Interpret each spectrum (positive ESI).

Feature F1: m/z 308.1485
121.0282:100[C7H5O2+] 123.0438:26[C7H7O2+] 183.1013:9[C10H15O3+] 126.0547:5 165.0906:4[C10H13O2+] 189.0905:4[C12H13O2+] 95.0853:4 122.0316:3 147.1167:3 70.0651:3 291.1963:3 119.0852:3
-> Ion formula C16H22NO5+; adduct and structure open. Elutes at 269 s.

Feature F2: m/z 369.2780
369.2777:100[C25H37O2+ precursor] 95.0853:49[C7H11+] 133.1010:44[C10H13+] 351.2678:38[C25H35O+ loss of H2O] 81.0698:37[C6H9+] 107.0854:36[C8H11+] 109.1010:34[C8H13+] 93.0697:33[C7H9+] 121.1010:33[C9H13+] 159.1166:31[C12H15+] 119.0853:27[C9H11+] 161.1322:27[C12H17+] 147.1165:26[C11H15+] 201.1634:26[C15H21+]
-> Ion formula C25H37O2+; adduct and structure open. Elutes at 270 s.

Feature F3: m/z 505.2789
71.0491:100[C4H7O+] 505.2804:86[C28H41O8+ precursor] 111.0802:66[C7H11O+] 487.2690:59[C28H39O7+ loss of H2O] 469.2561:34[C28H37O6+ loss of 2 H2O] 121.1010:32[C9H13+] 251.0900:29[C13H15O5+] 129.0907:29[C7H13O2+] 189.0908:26[C12H13O2+] 83.0854:26[C6H11+] 127.0753:24[C7H11O2+] 95.0855:23[C7H11+] 109.0646:22[C7H9O+] 81.0698:20[C6H9+]
-> Ion formula C28H41O8+; adduct and structure open. Elutes at 272 s.

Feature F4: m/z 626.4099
100.1119:100[C6H14N+] 212.1276:57[C11H18NO3+] 452.3107:50[C24H42N3O5+] 184.1328:29[C10H18NO2+] 70.0650:10[C4H8N+] 453.3139:7 537.3638:5[C28H49N4O6+ loss of C3H7NO2] 325.2115:4[C17H29N2O4+] 224.1640:3 213.1310:3 101.1151:3
-> Likely formula C31H55N5O8 ([M+H]+, ion C31H56N5O8+). Elutes at 274 s.

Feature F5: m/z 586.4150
86.0962:100[C5H12N+] 438.2950:97[C23H40N3O5+] 212.1276:80[C11H18NO3+] 100.1118:32[C6H14N+] 184.1328:32[C10H18NO2+] 452.3106:22[C24H42N3O5+] 439.2983:11 70.0650:9[C4H8N+] 325.2113:8[C17H29N2O4+] 297.2166:5[C16H29N2O3+] 213.1308:4 217.1541:4
-> Likely formula C29H52N4O7 ([M+NH4]+, ion C29H56N5O7+). Elutes at 275 s.

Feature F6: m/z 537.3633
100.1118:100[C6H14N+] 212.1276:74[C11H18NO3+] 184.1328:40[C10H18NO2+] 182.1172:38[C10H16NO2+] 537.3636:31[C28H49N4O6+ precursor] 452.3108:28[C24H42N3O5+ loss of C4H7NO] 70.0650:19[C4H8N+] 325.2114:10[C17H29N2O4+] 58.0653:6[C3H8N+] 410.2639:5[C21H36N3O5+] 382.2691:5[C20H36N3O4+] 453.3141:4 213.1309:4 297.2166:4
-> Likely formula C28H48N4O6 ([M+H]+, ion C28H49N4O6+). Class: Peptidomimetics. Elutes at 276 s.

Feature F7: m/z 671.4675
100.1118:100[C6H14N+] 452.3105:75[C24H42N3O5+] 212.1275:56[C11H18NO3+] 184.1327:21[C10H18NO2+] 453.3137:12 537.3645:9[C28H49N4O6+] 70.0650:6[C4H8N+] 325.2111:5[C17H29N2O4+] 213.1310:3 297.2162:3 651.3712:3 101.1151:3
-> Likely formula C33H59N5O8 ([M+NH4]+, ion C33H63N6O8+). Elutes at 276 s.

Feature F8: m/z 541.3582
212.1275:100[C11H18NO3+] 86.0962:54[C5H12N+] 100.1118:51[C6H14N+] 184.1330:46[C10H18NO2+] 438.2948:29[C23H40N3O5+] 325.2111:26[C17H29N2O4+] 332.6821:22 70.0650:20[C4H8N+] 213.1308:12 452.3102:11[C24H42N3O5+ loss of C3H7NO2] 101.1151:10 297.2163:8[C16H29N2O3+] 185.1366:7 333.1836:7
-> Likely formula C27H48N4O7 ([M+H]+, ion C27H49N4O7+). Class: Carboxylic acids and derivatives. Elutes at 277 s.

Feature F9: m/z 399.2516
399.2519:100[C25H35O4+ precursor] 133.1009:45[C10H13+] 121.1009:44[C9H13+] 381.2414:43[C25H33O3+ loss of H2O] 93.0697:41[C7H9+] 95.0853:40[C7H11+] 107.0853:34[C8H11+] 83.0490:34[C5H7O+] 147.1165:32[C11H15+] 109.1009:31[C8H13+] 119.0854:31[C9H11+] 243.1374:30[C16H19O2+] 81.0697:28[C6H9+] 159.1165:27[C12H15+]
-> Ion formula C25H35O4+; adduct and structure open. Elutes at 277 s.

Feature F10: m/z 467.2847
439.2902:100[C22H39N4O5+ loss of CO] 212.1276:56[C11H18NO3+] 211.1436:51[C11H19N2O2+] 467.2849:45[C23H39N4O6+ precursor] 194.1172:44[C11H16NO2+] 70.0650:26[C4H8N+] 143.0812:26[C6H11N2O2+] 100.1118:24[C6H14N+] 325.2112:23[C17H29N2O4+] 184.1328:21[C10H18NO2+] 440.2932:15 112.1118:15[C7H14N+] 166.1222:14[C10H16NO+] 186.1120:13[C9H16NO3+]
-> Likely formula C23H38N4O6 ([M+H]+, ion C23H39N4O6+). Elutes at 278 s.

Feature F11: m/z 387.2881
387.2888:100[C25H39O3+ precursor] 369.2780:75[C25H37O2+ loss of H2O] 95.0853:54[C7H11+] 121.1009:46[C9H13+] 81.0697:45[C6H9+] 107.0853:44[C8H11+] 161.1322:43[C12H17+] 109.1010:42[C8H13+] 93.0697:39[C7H9+] 133.1010:34[C10H13+] 135.1166:31[C10H15+] 165.0905:31[C10H13O2+] 147.1164:30[C11H15+] 159.1164:30[C12H15+]
-> Ion formula C25H39O3+; adduct and structure open. Class: Prenol lipids. Elutes at 279 s.

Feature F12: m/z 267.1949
249.1844:100[C16H25O2+ loss of H2O] 231.1737:64[C16H23O+ loss of 2 H2O] 99.0802:45[C6H11O+] 71.0854:35[C5H11+] 133.1009:31[C10H13+] 135.0801:30[C9H11O+] 189.1633:26[C14H21+ loss of C2H6O3] 117.0695:25[C9H9+] 203.1790:21[C15H23+ loss of CH2O2 + H2O] 139.0386:21[C7H7O3+] 123.0800:16[C8H11O+] 119.0851:14[C9H11+] 93.0695:14[C7H9+] 213.1633:13[C16H21+ loss of 3 H2O]
-> Likely formula C16H26O3 ([M+H]+, ion C16H27O3+). Elutes at 280 s.

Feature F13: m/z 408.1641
119.0489:100[C8H7O+] 99.0438:69[C5H7O2+] 123.0801:50[C8H11O+] 95.0489:47[C6H7O+] 121.0281:42[C7H5O2+] 105.0697:36[C8H9+] 207.0984:33 177.0878:33 133.0645:31[C9H9O+] 179.0697:28[C10H11O3+] 93.0697:27[C7H9+] 79.0541:25[C6H7+] 95.0853:24[C7H11+] 91.0540:23[C7H7+]
-> Likely formula C20H22O8 ([M+NH4]+, ion C20H26NO8+). Elutes at 282 s.

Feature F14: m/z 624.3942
114.0546:100[C5H8NO2+] 287.1592:88[C13H23N2O5+] 192.1014:82[C11H14NO2+] 175.1073:80[C7H15N2O3+] 497.2956:76[C24H41N4O7+] 624.3940:75[C31H54N5O8+ precursor] 58.0653:74[C3H8N+] 100.1118:65[C6H14N+] 277.1901:56[C16H25N2O2+] 451.2903:52[C23H39N4O5+] 469.3005:51[C23H41N4O6+] 202.1069:48[C9H16NO4+] 210.1119:39[C11H16NO3+] 164.1065:37[C10H14NO+]
-> Likely formula C31H53N5O8 ([M+H]+, ion C31H54N5O8+). Class: Peptidomimetics. Elutes at 282 s.
Possible structures for C31H53N5O8 [M+H]+ (probability): 43% CCC(C)C1NC(=O)C2CCCN2C(=O)C(CC(C)(C)O)OC(=O)CCNC(=O)C(C)N(C)C(=O)C(C(C)CC)N(C)C1=O | 57% none of these

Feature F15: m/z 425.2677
407.2560:100[C27H35O3+ loss of H2O] 425.2654:96[C27H37O4+ precursor] 365.2466:60[C25H33O2+ loss of C2H4O2] 107.0853:56[C8H11+] 85.0646:53[C5H9O+] 265.1581:53[C19H21O+] 283.1689:49[C19H23O2+] 121.1009:44[C9H13+] 81.0697:36[C6H9+] 95.0853:33[C7H11+] 347.2360:30[C25H31O+ loss of C2H6O3] 93.0697:29[C7H9+] 227.1426:28[C16H19O+] 163.1477:27[C12H19+]
-> Ion formula C27H37O4+; adduct and structure open. Elutes at 283 s.

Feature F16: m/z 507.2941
247.1322:100[C15H19O3+] 345.2049:77[C21H29O4+] 127.0751:42[C7H11O2+] 189.0906:41[C12H13O2+] 219.1374:25[C14H19O2+] 191.1062:21[C12H15O2+] 161.0957:15[C11H13O+] 217.1218:15[C14H17O2+] 363.2156:12[C21H31O5+] 109.0646:11[C7H9O+] 81.0697:11[C6H9+] 187.0749:11[C12H11O2+] 346.2083:9 287.1635:8[C18H23O3+]
-> Ion formula C28H43O8+; adduct and structure open. Elutes at 283 s.

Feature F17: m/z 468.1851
119.0489:100[C8H7O+] 99.0439:54[C5H7O2+] 105.0697:53[C8H9+] 121.0281:51[C7H5O2+] 93.0697:50[C7H9+] 95.0489:50[C6H7O+] 123.0802:48[C8H11O+] 95.0853:46[C7H11+] 133.0646:40[C9H9O+] 439.2902:37 312.1798:34[C16H26NO5+] 81.0697:33[C6H9+] 100.1119:30 79.0541:29[C6H7+]
-> Ion formula C22H30NO10+; adduct and structure open. Elutes at 285 s.

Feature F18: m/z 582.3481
194.1172:100[C11H16NO2+] 582.3484:80[C28H48N5O8+ precursor] 86.0963:56[C5H12N+] 564.3376:49[C28H46N5O7+ loss of H2O] 451.2526:43[C22H35N4O6+] 100.1119:35[C6H14N+] 212.1277:34[C11H18NO3+] 554.3522:29[C27H48N5O7+ loss of CO] 70.0651:28[C4H8N+] 157.0969:28[C7H13N2O2+] 441.2699:28[C21H37N4O6+] 453.3068:25[C23H41N4O5+] 184.1326:22[C10H18NO2+] 58.0653:20[C3H8N+]
-> Likely formula C28H47N5O8 ([M+H]+, ion C28H48N5O8+). Class: Peptidomimetics. Elutes at 286 s.

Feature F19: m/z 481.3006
194.1172:100[C11H16NO2+] 453.3060:67[C23H41N4O5+ loss of CO] 481.3007:38[C24H41N4O6+ precursor] 157.0968:26[C7H13N2O2+] 58.0653:18[C3H8N+] 175.1074:12[C7H15N2O3+] 212.1276:11[C11H18NO3+] 454.3092:11 368.2546:10[C19H34N3O4+] 271.1646:8[C13H23N2O4+] 70.0651:7[C4H8N+] 166.1223:6[C10H16NO+] 195.1207:6 340.2220:6[C17H30N3O4+]
-> Likely formula C24H40N4O6 ([M+H]+, ion C24H41N4O6+). Class: Peptidomimetics. Elutes at 289 s.

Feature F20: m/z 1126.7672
452.3104:100 100.1118:60[C6H14N+] 212.1275:38[C11H18NO3+] 453.3135:14 184.1326:11[C10H18NO2+] 325.2111:4[C17H29N2O4+]
-> Ion formula C56H104N9O14+; adduct and structure open. Another ion of the same compound would help confirm this. Elutes at 289 s.

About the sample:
Species: Alternaria
Instrument: Q Exactive
Sample: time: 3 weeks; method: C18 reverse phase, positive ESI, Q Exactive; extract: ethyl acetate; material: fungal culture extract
Title: Chemical and Genetic Fungal Diversity
